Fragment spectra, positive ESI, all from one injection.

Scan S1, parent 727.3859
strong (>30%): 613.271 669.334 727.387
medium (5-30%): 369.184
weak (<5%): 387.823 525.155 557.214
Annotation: Formula C38H47FN10O4 ([M+H]+), rings plus double bonds: 20. No structure assigned. RT = 8.1 min.
Annotated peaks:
613.271 C32H34FN8O4+ (C6H14N2 lost)
669.334 C36H42FN8O4+ (C2H6N2 lost)
727.387 C38H48FN10O4+ precursor

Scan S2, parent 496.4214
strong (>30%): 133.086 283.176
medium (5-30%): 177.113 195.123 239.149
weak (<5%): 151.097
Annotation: Ion C26H58NO7+, likely [M+NH4]+ of C26H54O7; structure open. Class: Organooxygen compounds. RT = 8.5 min.
Annotated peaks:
195.123 C8H19O5+
239.149 C10H23O6+
283.176 C12H27O7+
Chance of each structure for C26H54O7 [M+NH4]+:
3,6,9,12,15,18-Hexaoxadotriacontan-1-ol, CCCCCCCCCCCCCCOCCOCCOCCOCCOCCOCCO, p=43%
CCCCCCCCCCCCC(C)OCCOCCOCCOCCOCCOCCO (in silico), p=7%
something else, p=50%

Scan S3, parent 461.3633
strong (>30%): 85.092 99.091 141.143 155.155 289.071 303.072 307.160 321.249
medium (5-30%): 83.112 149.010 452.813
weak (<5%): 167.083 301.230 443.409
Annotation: Unknown. RT = 11.3 min

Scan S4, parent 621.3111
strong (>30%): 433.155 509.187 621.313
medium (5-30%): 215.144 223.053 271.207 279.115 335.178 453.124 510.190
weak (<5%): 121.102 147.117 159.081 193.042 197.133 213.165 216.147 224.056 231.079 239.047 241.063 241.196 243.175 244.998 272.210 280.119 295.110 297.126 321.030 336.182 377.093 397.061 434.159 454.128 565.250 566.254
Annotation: Ion C33H51O7P2+, likely [M+H]+ of C33H50O7P2; structure open. Class: Benzene and substituted derivatives. RT = 12.0 min.
Annotated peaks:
147.117 C11H15+
159.081 C11H11O+
213.165 C16H21+
215.144 C15H19O+
223.053 C11H12O3P+
231.079 C10H16O4P+
241.063 C11H14O4P+
241.196 C18H25+
243.175 C17H23O+
244.998 C5H11O7P2+
271.207 C19H27O+
279.115 C15H20O3P+
295.110 C15H20O4P+
297.126 C15H22O4P+
321.030 C11H15O7P2+
335.178 C19H28O3P+
377.093 C15H23O7P2+
397.061 C17H19O7P2+
433.155 C19H31O7P2+ (C14H20 lost)
453.124 C21H27O7P2+ (C12H24 lost)
509.187 C25H35O7P2+ (C8H16 lost)
565.250 C29H43O7P2+ (C4H8 lost)
621.313 C33H51O7P2+ precursor
Chance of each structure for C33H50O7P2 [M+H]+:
CC(C)(C)c1ccc(OP2OCC3(CO2)COP(=O)(Oc2ccc(C(C)(C)C)cc2C(C)(C)C)OC3)c(C(C)(C)C)c1, p=30%
CC(C)(C)c1ccc(OP2(=O)OCC3(CO2)COP(=O)(c2ccc(C(C)(C)C)cc2C(C)(C)C)OC3)c(C(C)(C)C)c1 (in silico), p=4%
something else, p=66%

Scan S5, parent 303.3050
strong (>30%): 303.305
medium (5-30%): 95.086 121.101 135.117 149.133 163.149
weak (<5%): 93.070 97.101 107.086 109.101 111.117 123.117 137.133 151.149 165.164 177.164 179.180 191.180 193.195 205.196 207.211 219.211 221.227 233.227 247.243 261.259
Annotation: The ion is C22H39+. RT = 13.8 min.
Annotated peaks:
93.070 C7H9+
95.086 C7H11+
97.101 C7H13+
107.086 C8H11+ (C14H28 lost)
109.101 C8H13+ (C14H26 lost)
111.117 C8H15+ (C14H24 lost)
121.101 C9H13+ (C13H26 lost)
123.117 C9H15+ (C13H24 lost)
135.117 C10H15+ (C12H24 lost)
137.133 C10H17+ (C12H22 lost)
149.133 C11H17+ (C11H22 lost)
151.149 C11H19+ (C11H20 lost)
163.149 C12H19+ (C10H20 lost)
165.164 C12H21+ (C10H18 lost)
177.164 C13H21+ (C9H18 lost)
179.180 C13H23+ (C9H16 lost)
191.180 C14H23+ (C8H16 lost)
193.195 C14H25+ (C8H14 lost)
205.196 C15H25+ (C7H14 lost)
207.211 C15H27+ (C7H12 lost)
219.211 C16H27+ (C6H12 lost)
221.227 C16H29+ (C6H10 lost)
233.227 C17H29+ (C5H10 lost)
247.243 C18H31+ (C4H8 lost)
261.259 C19H33+ (C3H6 lost)
303.305 C22H39+ precursor

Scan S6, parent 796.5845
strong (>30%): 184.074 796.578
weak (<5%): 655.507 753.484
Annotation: The ion is C45H83NO8P+. Class: Glycerophospholipids. RT = 19.6 min.
Annotated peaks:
184.074 C5H15NO4P+
796.578 C45H83NO8P+ precursor

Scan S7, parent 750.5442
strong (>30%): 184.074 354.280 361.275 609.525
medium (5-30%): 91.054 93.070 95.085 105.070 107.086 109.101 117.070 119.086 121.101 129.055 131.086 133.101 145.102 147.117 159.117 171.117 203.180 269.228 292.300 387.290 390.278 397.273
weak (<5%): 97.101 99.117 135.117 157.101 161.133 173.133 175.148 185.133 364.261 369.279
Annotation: The ion is C43H77NO7P+. Class: Glycerophospholipids. RT = 19.8 min.
Annotated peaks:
91.054 C7H7+
93.070 C7H9+
95.085 C7H11+
97.101 C7H13+
105.070 C8H9+
107.086 C8H11+
109.101 C8H13+
117.070 C9H9+
119.086 C9H11+
121.101 C9H13+
129.055 C6H9O3+
131.086 C10H11+
133.101 C10H13+
135.117 C10H15+
145.102 C11H13+
147.117 C11H15+
157.101 C12H13+
159.117 C12H15+
161.133 C12H17+
171.117 C13H15+
184.074 C5H15NO4P+
185.133 C14H17+
203.180 C15H23+
269.228 C20H29+
292.300 C20H38N+
354.280 C24H36NO+
361.275 C23H37O3+
364.261 C18H39NO4P+
369.279 C25H37O2+
387.290 C25H39O3+
390.278 C20H41NO4P+
609.525 C41H69O3+ (C2H8NO4P lost)

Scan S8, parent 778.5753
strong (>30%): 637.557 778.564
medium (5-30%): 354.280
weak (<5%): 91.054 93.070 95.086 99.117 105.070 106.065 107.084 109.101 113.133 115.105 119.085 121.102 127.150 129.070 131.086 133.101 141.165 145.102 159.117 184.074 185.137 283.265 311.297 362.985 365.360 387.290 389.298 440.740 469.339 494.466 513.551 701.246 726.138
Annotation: The ion is C45H81NO7P+. Class: Glycerophospholipids. RT = 21.6 min.
Annotated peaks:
91.054 C7H7+
93.070 C7H9+
99.117 C7H15+
105.070 C8H9+
109.101 C8H13+
113.133 C8H17+
119.085 C9H11+
121.102 C9H13+
129.070 C10H9+
131.086 C10H11+
133.101 C10H13+
145.102 C11H13+
159.117 C12H15+
184.074 C5H15NO4P+
283.265 C18H35O2+
354.280 C24H36NO+
387.290 C25H39O3+
637.557 C43H73O3+ (C2H8NO4P lost)

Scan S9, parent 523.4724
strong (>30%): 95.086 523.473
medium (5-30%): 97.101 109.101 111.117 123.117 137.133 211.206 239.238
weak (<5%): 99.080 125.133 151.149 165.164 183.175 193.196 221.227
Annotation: The ion is C33H63O4+. Class: Glycerolipids. RT = 21.8 min.
Annotated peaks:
95.086 C7H11+
97.101 C7H13+
109.101 C8H13+
111.117 C8H15+
123.117 C9H15+
125.133 C9H17+
137.133 C10H17+
151.149 C11H19+
183.175 C12H23O+
193.196 C14H25+
211.206 C14H27O+
221.227 C16H29+
239.238 C16H31O+
523.473 C33H63O4+ precursor

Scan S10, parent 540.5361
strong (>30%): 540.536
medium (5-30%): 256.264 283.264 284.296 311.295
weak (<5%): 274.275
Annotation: The ion is C34H70NO3+. RT = 23.3 min.
Annotated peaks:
256.264 C16H34NO+
274.275 C16H36NO2+
283.264 C18H35O2+
284.296 C18H38NO+
311.295 C20H39O2+
540.536 C34H70NO3+ precursor

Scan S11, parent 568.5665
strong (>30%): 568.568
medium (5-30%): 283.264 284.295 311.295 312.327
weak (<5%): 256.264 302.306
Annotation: The ion is C36H74NO3+. Class: Fatty Acyls. RT = 24.4 min.
Annotated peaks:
283.264 C18H35O2+
284.295 C18H38NO+
302.306 C18H40NO2+
311.295 C20H39O2+
312.327 C20H42NO+
568.568 C36H74NO3+ precursor

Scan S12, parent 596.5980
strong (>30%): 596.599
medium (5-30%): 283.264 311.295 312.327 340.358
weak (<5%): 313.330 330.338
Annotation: The ion is C38H78NO3+. Class: Fatty Acyls. RT = 25.2 min.
Annotated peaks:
283.264 C18H35O2+
311.295 C20H39O2+
312.327 C20H42NO+
330.338 C20H44NO2+
340.358 C22H46NO+
596.599 C38H78NO3+ precursor

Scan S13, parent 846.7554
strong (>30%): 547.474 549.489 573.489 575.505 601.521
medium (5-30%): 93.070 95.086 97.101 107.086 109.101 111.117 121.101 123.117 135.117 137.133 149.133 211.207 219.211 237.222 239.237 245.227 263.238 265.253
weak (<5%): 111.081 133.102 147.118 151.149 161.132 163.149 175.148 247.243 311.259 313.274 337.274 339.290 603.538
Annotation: [M+NH4]+ of TG 50:3, C53H96O6 (rule-based lipid annotation). RT = 27.1 min.
Annotated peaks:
93.070 C7H9+
95.086 C7H11+
97.101 C7H13+
107.086 C8H11+
109.101 C8H13+
111.117 C8H15+
121.101 C9H13+
123.117 C9H15+
135.117 C10H15+
137.133 C10H17+
149.133 C11H17+
151.149 C11H19+
163.149 C12H19+
211.207 C14H27O+
219.211 C16H27+
237.222 C16H29O+
239.237 C16H31O+
245.227 C18H29+
263.238 C18H31O+
265.253 C18H33O+
313.274 C19H37O3+
339.290 C21H39O3+
547.474 C35H63O4+
549.489 C35H65O4+
573.489 C37H65O4+
575.505 C37H67O4+
601.521 C39H69O4+

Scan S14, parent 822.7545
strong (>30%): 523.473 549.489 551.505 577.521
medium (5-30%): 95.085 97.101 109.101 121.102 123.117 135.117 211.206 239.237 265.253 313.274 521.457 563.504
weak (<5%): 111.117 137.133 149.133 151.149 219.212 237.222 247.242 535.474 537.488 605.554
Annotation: Lipid: TG 48:1 (C51H96O6, [M+NH4]+). RT = 27.6 min.
Annotated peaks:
95.085 C7H11+
97.101 C7H13+
109.101 C8H13+
111.117 C8H15+
121.102 C9H13+
123.117 C9H15+
135.117 C10H15+
137.133 C10H17+
211.206 C14H27O+
239.237 C16H31O+
265.253 C18H33O+
313.274 C19H37O3+
521.457 C33H61O4+
523.473 C33H63O4+
549.489 C35H65O4+
551.505 C35H67O4+
563.504 C36H67O4+
577.521 C37H69O4+

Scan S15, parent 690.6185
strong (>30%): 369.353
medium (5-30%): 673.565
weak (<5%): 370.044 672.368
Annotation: Level 3: CE 20:4 | C47H76O2 | [M+NH4]+. RT = 28.0 min.
Annotated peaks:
369.353 C27H45+

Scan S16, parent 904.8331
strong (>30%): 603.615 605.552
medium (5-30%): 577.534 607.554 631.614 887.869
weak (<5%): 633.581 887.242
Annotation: Tentative composition C57H110NO6+. RT = 28.5 min.
Annotated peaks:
605.552 C39H73O4+

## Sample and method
MS platform: LTQ Velos ETD
Sample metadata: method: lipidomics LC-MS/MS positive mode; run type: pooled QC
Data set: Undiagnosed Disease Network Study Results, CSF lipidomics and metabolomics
